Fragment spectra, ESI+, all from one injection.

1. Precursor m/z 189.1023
189.1026 : 100% = C11H13N2O+ (precursor), 68.0499 : 5% = C4H6N+, 69.0340 : 3% = C4H5O+, 128.0494 : 3% = C9H6N+ (loss of C2H7NO), 146.0604 : 3% = C9H8NO+ (loss of C2H5N),
132.0443 : 2% = C8H6NO+ (loss of C3H7N), 160.0764 : 2% = C10H10NO+ (loss of CH3N), 105.0698 : 2% = C8H9+ (loss of C3H4N2O), 80.0503 : 2% = C5H6N+, 174.0671 : 1%,
119.0316 : 1%, 162.0909 : 1% = C10H12NO+ (loss of HCN), 119.0481 : 1%, 91.0552 : 1% = C7H7+ (loss of C4H6N2O)
What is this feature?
Ion formula probably C11H13N2O+. Confidence 0.83. RT = 4 s CE 40.

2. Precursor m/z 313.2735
313.2732 : 100% = C19H37O3+ (precursor), 57.0706 : 33% = C4H9+, 218.8004 : 28%, 71.0862 : 17% = C5H11+, 85.1018 : 14% = C6H13+,
57.0343 : 13% = C3H5O+, 300.9532 : 13%, 95.0859 : 7% = C7H11+, 109.1018 : 7% = C8H13+, 300.9875 : 7%,
181.0498 : 7%, 93.0702 : 6% = C7H9+, 257.2476 : 6% = C16H33O2+ (loss of C3H4O), 226.2331 : 6%
Identity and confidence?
The ion is C19H37O3+. Confidence 0.96. RT = 4 s CE 40.

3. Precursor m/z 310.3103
310.3108 : 100% = C20H40NO+ (precursor), 83.0860 : 27% = C6H11+, 293.2854 : 24% = C20H37O+ (loss of NH3), 300.9810 : 23%, 97.1014 : 22% = C7H13+,
107.0859 : 20% = C8H11+, 55.0548 : 19% = C4H7+, 106.0219 : 18%, 109.1007 : 15% = C8H13+, 266.8816 : 15%,
100.0761 : 14% = C5H10NO+, 78.9690 : 14%, 69.0704 : 14% = C5H9+, 304.0232 : 13%
Which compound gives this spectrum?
The ion is C20H40NO+. Confidence 0.97. RT = 4 s CE 40.

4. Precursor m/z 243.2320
243.2321 : 100% = C15H31O2+ (precursor), 57.0705 : 27% = C4H9+, 55.0550 : 17% = C4H7+, 103.0755 : 15% = C5H11O2+, 71.0861 : 14% = C5H11+,
50.9166 : 13%, 167.1658 : 11%
Best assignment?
Ion C15H31O2+, likely [M+H]+ of C15H30O2; structure open. Confidence 0.91. RT = 5 s CE 40.
Chance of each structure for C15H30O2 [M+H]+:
- Methyl tetradecanoate, CCCCCCCCCCCCCC(=O)OC: 47%
- other: 53%

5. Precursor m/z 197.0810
137.0596 : 100% = C8H9O2+ (loss of C2H4O2), 197.0804 : 70% = C10H13O4+ (precursor), 179.1080 : 67%, 169.1013 : 49%, 109.0651 : 49% = C7H9O+ (loss of C3H4O3),
165.0546 : 47% = C9H9O3+ (loss of CH4O), 92.0105 : 42%, 123.0439 : 41% = C7H7O2+ (loss of C3H6O2), 97.9062 : 41%
What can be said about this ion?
The ion is C10H13O4+. Confidence 0.95. RT = 7 s CE 40.
Chance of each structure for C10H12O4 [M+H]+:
- methyl (1S,5S)-4,8-dioxobicyclo[3.2.1]octane-1-carboxylate, COC(=O)C12CCC(=O)C(CC1)C2=O: 5%
- COCC1=C(C)C(=O)C=C(OC)C1=O: 4%
- methyl 2-(3-methyl-4,6-dioxocyclohex-2-en-1-yl)acetate, COC(=O)CC1C=C(C)C(=O)CC1=O: 4%
- COC(=O)C1(C)C2C(=O)C=C(OC)C21: 3%
- other: 84%

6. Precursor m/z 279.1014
149.0234 : 100% = C8H5O3+, 215.8912 : 47%, 215.9168 : 20%, 57.0705 : 18%, 223.0746 : 14%,
79.0549 : 11% = C6H7+, 67.0549 : 11% = C5H7+, 167.0867 : 11% = C13H11+, 251.0694 : 9%, 177.0705 : 9% = C14H9+,
81.0701 : 9% = C6H9+, 93.0698 : 8% = C7H9+, 195.0824 : 8%, 95.0857 : 8%
What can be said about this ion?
The ion is C18H15O3+. Confidence 0.98. RT = 10 s CE 40.

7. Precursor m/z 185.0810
153.0543 : 100% = C8H9O3+ (loss of CH4O), 157.0497 : 91% = C7H9O4+ (loss of C2H4), 125.0595 : 81% = C7H9O2+ (loss of C2H4O2), 125.0233 : 56% = C6H5O3+ (loss of C3H8O), 153.0179 : 49%,
185.0811 : 44% = C9H13O4+ (precursor), 142.0261 : 42% = C6H6O4+•, 154.0624 : 34% = C8H10O3+•, 139.0385 : 29% = C7H7O3+ (loss of C2H6O), 69.0341 : 29% = C4H5O+,
161.8372 : 20%, 55.0551 : 20% = C4H7+, 153.9388 : 19%
What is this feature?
Ion C9H13O4+, likely [M+H]+ of C9H12O4; structure open. Confidence 0.96. RT = 13 s CE 40.

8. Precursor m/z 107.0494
107.0495 : 100% = C7H7O+ (precursor), 79.0545 : 19% = C6H7+ (loss of CO), 95.0492 : 9%, 89.0851 : 9%
Annotation?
The ion is C7H7O+. Confidence 0.92. RT = 13 s CE 40.

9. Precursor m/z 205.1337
205.1334 : 100% = C12H17N2O+ (precursor), 58.0658 : 25% = C3H8N+, 160.0756 : 1% = C10H10NO+ (loss of C2H7N), 146.0596 : 1% = C9H8NO+ (loss of C3H9N), 148.0756 : 1%,
149.0229 : 1%, 121.0642 : 1%, 69.0339 : 1%, 108.0804 : 1%, 99.0443 : 1%,
68.0500 : 1%, 131.0854 : 1%, 162.0549 : 1%, 173.0595 : 1%
What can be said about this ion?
Ion C12H17N2O+, likely [M+H]+ of C12H16N2O; structure open. Confidence 0.90. RT = 13 s CE 40.
Chance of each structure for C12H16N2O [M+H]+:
- N-Methylcytisine, CN1CC2CC(C1)c1cccc(=O)n1C2: 48%
- other: 52%

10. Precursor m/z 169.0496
141.0546 : 100% = C7H9O3+ (loss of CO), 169.0497 : 60% = C8H9O4+ (precursor), 126.0314 : 29% = C6H6O3+•, 109.0288 : 27% = C6H5O2+ (loss of C2H4O2), 111.0079 : 13% = C5H3O3+ (loss of C3H6O),
109.1017 : 9%, 81.0340 : 9% = C5H5O+ (loss of C3H4O3), 111.0441 : 5% = C6H7O2+ (loss of C2H2O2), 67.0548 : 5% = C5H7+, 81.0703 : 4% = C6H9+ (loss of C2O4),
123.1169 : 4%, 151.1114 : 4%, 154.0263 : 4%, 95.0856 : 3%
Which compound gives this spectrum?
Ion C8H9O4+, likely [M+H]+ of C8H8O4; structure open. Confidence 0.82. RT = 14 s CE 40.
Chance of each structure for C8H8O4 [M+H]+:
- 2,6-Dimethoxyquinone, COC1=CC(=O)C=C(OC)C1=O: 30%
- 2,5-Dimethoxy-1,4-benzoquinone, COC1=CC(=O)C(OC)=CC1=O: 17%
- 4,5-dimethoxycyclohexa-3,5-diene-1,2-dione, COC1=CC(=O)C(=O)C=C1OC: 9%
- 3,5-dimethoxycyclohexa-3,5-diene-1,2-dione, COC1=CC(=O)C(=O)C(OC)=C1: 5%
- other: 39%

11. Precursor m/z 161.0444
113.0235 : 100% = C5H5O3+ (loss of CH4O2), 97.0288 : 42% = C5H5O2+ (loss of CH2O2 + H2O), 69.0342 : 31% = C4H5O+ (loss of C2H4O4), 105.0700 : 27%, 99.0082 : 23% = C4H3O3+ (loss of C2H6O2),
161.0443 : 18% = C6H9O5+ (precursor), 133.0647 : 17%, 115.0392 : 16% = C5H7O3+ (loss of CH2O2), 125.0232 : 12% = C6H5O3+ (loss of 2 H2O), 85.0288 : 12% = C4H5O2+ (loss of C2H4O3),
133.1008 : 9%, 143.0337 : 8% = C6H7O4+ (loss of H2O), 119.0855 : 8%, 116.0494 : 7%
Annotation?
The ion is C6H9O5+. Confidence 1.00. RT = 14 s CE 40.
Chance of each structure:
- Glucono-1,5-lactone, O=C1OC(CO)C(O)C(O)C1O as [M+H-H2O]+: 23%
- ribo-Hexos-3-ulose, O=CC(O)C(=O)C(O)C(O)CO as [M+H-H2O]+: 11%
- 3-dehydrolevoglucosan, O=C1C(O)C2COC(O2)C1O as [M+H]+: 9%
- Gluconic acid, O=C(O)C(O)C(O)C(O)C(O)CO as [M+H-2H2O]+: 5%
- other: 52%

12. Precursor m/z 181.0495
181.0500 : 100% = C9H9O4+ (precursor), 81.0341 : 18% = C5H5O+, 109.0287 : 15% = C6H5O2+ (loss of C3H4O2), 65.0392 : 11% = C5H5+, 153.0703 : 7%,
171.0659 : 7%, 135.0803 : 6%, 111.0444 : 6% = C6H7O2+ (loss of C3H2O2), 97.0652 : 6% = C6H9O+ (loss of C3O3), 67.0550 : 6% = C5H7+,
82.0418 : 6%, 85.0288 : 6% = C4H5O2+ (loss of C5H4O2), 125.0597 : 5% = C7H9O2+ (loss of C2O2), 95.0496 : 5% = C6H7O+ (loss of C3H2O3)
Best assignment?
The ion is C9H9O4+. Confidence 1.00. RT = 15 s CE 40.

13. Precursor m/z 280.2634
280.2644 : 100% = C18H34NO+ (precursor), 95.0859 : 74% = C7H11+, 69.0706 : 69% = C5H9+, 263.2377 : 55% = C18H31O+ (loss of NH3), 245.2266 : 39% = C18H29+ (loss of H2O + NH3),
55.0549 : 38% = C4H7+, 83.0860 : 35% = C6H11+, 150.0267 : 34%, 109.1016 : 33% = C8H13+, 81.0702 : 30% = C6H9+,
149.0239 : 30%, 57.0707 : 29% = C4H9+, 266.9966 : 28%
Which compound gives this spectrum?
The ion is C18H34NO+. Class: Fatty Acyls. Confidence 1.00. RT = 15 s CE 40.

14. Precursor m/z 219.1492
148.0754 : 100% = C9H10NO+ (loss of C4H9N), 219.1502 : 82% = C13H19N2O+ (precursor), 160.0755 : 53% = C10H10NO+ (loss of C3H9N), 72.0813 : 38% = C4H10N+, 84.0808 : 30% = C5H10N+,
203.1434 : 27%, 191.1188 : 20% = C11H15N2O+ (loss of C2H4), 140.9909 : 15%, 121.1013 : 13% = C9H13+ (loss of C4H6N2O), 135.1169 : 11% = C10H15+ (loss of C3H4N2O),
107.0857 : 11% = C8H11+, 93.0701 : 11% = C7H9+, 160.9981 : 10%, 215.8297 : 10%
Which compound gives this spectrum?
Ion C13H19N2O+, likely [M+H]+ of C13H18N2O; structure open. Confidence 0.92. RT = 21 s CE 40.
Chance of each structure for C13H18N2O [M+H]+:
- CCN1CC2CC(C1)c1cccc(=O)n1C2: 10%
- other: 90%

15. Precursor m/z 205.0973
205.0992 : 100% = C11H13N2O2+ (precursor), 58.0659 : 71% = C3H8N+, 160.0751 : 4%, 68.0500 : 3% = C4H6N+, 81.0338 : 3%,
69.0338 : 3%, 146.0595 : 2%, 159.0802 : 2%, 121.0643 : 2%, 177.0551 : 2%,
108.0802 : 2%, 109.0298 : 2%, 149.0224 : 2%
Best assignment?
The ion is C11H13N2O2+. Confidence 0.95. RT = 25 s CE 40.

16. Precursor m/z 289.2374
171.1377 : 100% = C10H19O2+, 216.2691 : 35%, 57.0704 : 33% = C4H9+, 120.9621 : 23%, 172.8033 : 21%
What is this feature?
The ion is C16H33O4+. Confidence 0.94. RT = 28 s CE 40.
Chance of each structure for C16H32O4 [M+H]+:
- 2-(2-butoxyethoxy)ethyl octanoate, CCCCCCCC(=O)OCCOCCOCCCC: 26%
- 2-(2-butoxyethoxy)ethyl 2-ethyl-4-methylpentanoate, CCCCOCCOCCOC(=O)C(CC)CC(C)C: 4%
- other: 70%

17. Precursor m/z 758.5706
184.0735 : 100% = C5H15NO4P+, 86.0969 : 20% = C5H12N+, 125.0001 : 17% = C2H6O4P+, 758.5698 : 4% = C42H81NO8P+ (precursor), 60.0815 : 3%,
185.0768 : 2%, 300.9763 : 1%, 71.0736 : 1%, 607.4315 : 1%, 98.9847 : 1%
Identity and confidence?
[M+H]+ of PC 34:2, C42H80NO8P (rule-based lipid annotation). Only the total of carbons and double bonds is known. RT = 35 s CE 40.

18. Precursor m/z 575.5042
575.5027 : 100% = C37H67O4+ (precursor), 81.0705 : 32% = C6H9+, 67.0550 : 31% = C5H7+, 95.0859 : 30% = C7H11+, 57.0707 : 15% = C4H9+,
109.1015 : 14% = C8H13+, 71.0862 : 14% = C5H11+, 83.0861 : 11% = C6H11+, 93.0704 : 11% = C7H9+, 123.1168 : 8% = C9H15+,
69.0704 : 7% = C5H9+, 300.9830 : 7%, 300.9509 : 6%, 239.2381 : 6% = C16H31O+
What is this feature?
Ion C37H67O4+, likely [M+H-H2O]+ of C37H68O5; structure open. Confidence 0.91. RT = 38 s CE 40.

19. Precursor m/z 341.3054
341.3054 : 100% = C21H41O3+ (precursor), 57.0707 : 41% = C4H9+, 283.2636 : 35% = C18H35O2+ (loss of C3H6O), 71.0863 : 21% = C5H11+, 95.0860 : 13% = C7H11+,
84.9605 : 13%, 85.1016 : 13% = C6H13+, 81.0704 : 12% = C6H9+, 300.9650 : 11%, 303.8629 : 10%,
326.8504 : 9%, 289.9727 : 9%, 251.8466 : 8%, 121.1263 : 8%
Identity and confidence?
The ion is C21H41O3+. Confidence 0.96. RT = 38 s CE 40.

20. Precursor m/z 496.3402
184.0736 : 100% = C5H15NO4P+, 104.1075 : 69% = C5H14NO+, 496.3414 : 49% = C24H51NO7P+ (precursor), 86.0972 : 39% = C5H12N+, 124.9997 : 22% = C2H6O4P+,
300.9495 : 17%, 213.7713 : 12%, 389.2195 : 11%, 156.8612 : 10%, 386.3837 : 9%,
383.6995 : 9%, 317.8237 : 9%, 344.9436 : 9%, 60.0814 : 9% = C3H10N+
What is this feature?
Level 3: LPC 16:0 | C24H50NO7P | [M+H]+. The spectrum gives chain length, not branching or attachment site. RT = 41 s CE 40.

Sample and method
Sample origin: Triticum aestivum
Instrument: Thermo Q Exactive HF-X Orbitrap
Method: positive polarity, C18
Strain: Zhengmai 7698
Extract: 80% methanol
Material: grain
Sample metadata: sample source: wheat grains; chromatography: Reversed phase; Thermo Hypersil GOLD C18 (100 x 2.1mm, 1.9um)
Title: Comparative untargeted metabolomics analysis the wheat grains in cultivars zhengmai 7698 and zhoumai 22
